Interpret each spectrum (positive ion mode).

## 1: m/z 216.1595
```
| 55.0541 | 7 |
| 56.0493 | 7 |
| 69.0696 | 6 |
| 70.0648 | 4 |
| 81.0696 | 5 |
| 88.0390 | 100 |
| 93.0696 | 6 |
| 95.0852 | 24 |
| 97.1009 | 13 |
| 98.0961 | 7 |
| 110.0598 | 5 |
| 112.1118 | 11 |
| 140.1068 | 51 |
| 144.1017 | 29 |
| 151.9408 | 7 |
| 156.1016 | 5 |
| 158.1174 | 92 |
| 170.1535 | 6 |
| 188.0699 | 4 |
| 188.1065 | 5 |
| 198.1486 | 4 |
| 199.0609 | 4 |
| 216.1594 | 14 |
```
C11H22NO3+; most likely C11H21NO3 as [M+H]+. No structure assigned. Confidence 0.96. Retention time: 2.6 min.
Fragment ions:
- m/z 216.1594 precursor
- m/z 198.1486 C11H20NO2+
- m/z 170.1535 C10H20NO+
- m/z 158.1174 C8H16NO2+
- m/z 156.1016 C8H14NO2+
- m/z 144.1017 C7H14NO2+
- m/z 140.1068 C8H14NO+
- m/z 112.1118 C7H14N+
- m/z 110.0598 C6H8NO+
- m/z 98.0961 C6H12N+
- m/z 97.1009 C7H13+
- m/z 95.0852 C7H11+
- m/z 93.0696 C7H9+
- m/z 88.0390 C3H6NO2+
- m/z 81.0696 C6H9+
- m/z 70.0648 C4H8N+
- m/z 69.0696 C5H9+
- m/z 56.0493 C3H6N+
- m/z 55.0541 C4H7+

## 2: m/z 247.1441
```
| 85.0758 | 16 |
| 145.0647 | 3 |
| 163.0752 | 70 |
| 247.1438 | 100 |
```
Composition C14H19N2O2+; not identified further. Confidence 0.98. Retention time: 2.7 min.
Fragment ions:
- m/z 247.1438 precursor
- m/z 163.0752 C10H11O2+
- m/z 145.0647 C10H9O+
- m/z 85.0758 C4H9N2+

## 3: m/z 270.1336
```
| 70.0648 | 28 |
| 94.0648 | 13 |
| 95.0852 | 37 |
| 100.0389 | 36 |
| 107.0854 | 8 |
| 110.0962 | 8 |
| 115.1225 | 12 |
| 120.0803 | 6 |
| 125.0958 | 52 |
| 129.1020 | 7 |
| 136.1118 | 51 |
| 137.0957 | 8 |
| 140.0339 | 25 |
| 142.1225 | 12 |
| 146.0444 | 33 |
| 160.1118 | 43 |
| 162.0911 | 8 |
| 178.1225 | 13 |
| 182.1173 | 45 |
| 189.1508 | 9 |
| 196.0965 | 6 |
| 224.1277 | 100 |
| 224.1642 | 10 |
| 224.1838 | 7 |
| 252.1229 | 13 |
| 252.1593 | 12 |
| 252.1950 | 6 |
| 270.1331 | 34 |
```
C13H20NO5+; most likely C13H19NO5 as [M+H]+. No structure assigned. Confidence 0.75. Retention time: 2.7 min.
Fragment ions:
- m/z 270.1331 precursor
- m/z 252.1229 C13H18NO4+
- m/z 224.1277 C12H18NO3+
- m/z 196.0965 C10H14NO3+
- m/z 182.1173 C10H16NO2+
- m/z 178.1225 C11H16NO+
- m/z 162.0911 C10H12NO+
- m/z 160.1118 C11H14N+
- m/z 146.0444 C5H8NO4+
- m/z 142.1225 C8H16NO+
- m/z 140.0339 C6H6NO3+
- m/z 137.0957 C9H13O+
- m/z 136.1118 C9H14N+
- m/z 125.0958 C8H13O+
- m/z 120.0803 C8H10N+
- m/z 110.0962 C7H12N+
- m/z 107.0854 C8H11+
- m/z 100.0389 C4H6NO2+
- m/z 95.0852 C7H11+
- m/z 94.0648 C6H8N+
- m/z 70.0648 C4H8N+

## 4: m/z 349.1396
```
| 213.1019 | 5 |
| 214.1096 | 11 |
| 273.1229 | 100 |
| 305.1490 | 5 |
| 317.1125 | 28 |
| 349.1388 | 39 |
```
C17H21N2O6+; most likely C17H20N2O6 as [M+H]+. No structure assigned. Confidence 0.87. Retention time: 2.6 min.
Fragment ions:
- m/z 349.1388 precursor
- m/z 317.1125 C16H17N2O5+
- m/z 305.1490 C16H21N2O4+
- m/z 273.1229 C15H17N2O3+
- m/z 214.1096 C13H14N2O+•
- m/z 213.1019 C13H13N2O+

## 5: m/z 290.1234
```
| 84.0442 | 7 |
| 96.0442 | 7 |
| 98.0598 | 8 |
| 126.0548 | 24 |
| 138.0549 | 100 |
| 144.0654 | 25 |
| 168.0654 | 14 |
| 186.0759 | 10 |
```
Composition C12H20NO7+; not identified further. Confidence 1.00. Retention time: 2.6 min.
Fragment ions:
- m/z 186.0759 C8H12NO4+
- m/z 168.0654 C8H10NO3+
- m/z 144.0654 C6H10NO3+
- m/z 138.0549 C7H8NO2+
- m/z 126.0548 C6H8NO2+
- m/z 98.0598 C5H8NO+
- m/z 96.0442 C5H6NO+
- m/z 84.0442 C4H6NO+

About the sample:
Instrument: Orbitrap Fusion Lumos
Preparation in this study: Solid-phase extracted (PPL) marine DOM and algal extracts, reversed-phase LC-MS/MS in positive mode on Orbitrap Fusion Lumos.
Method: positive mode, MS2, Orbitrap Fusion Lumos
Material: algal extract
Project: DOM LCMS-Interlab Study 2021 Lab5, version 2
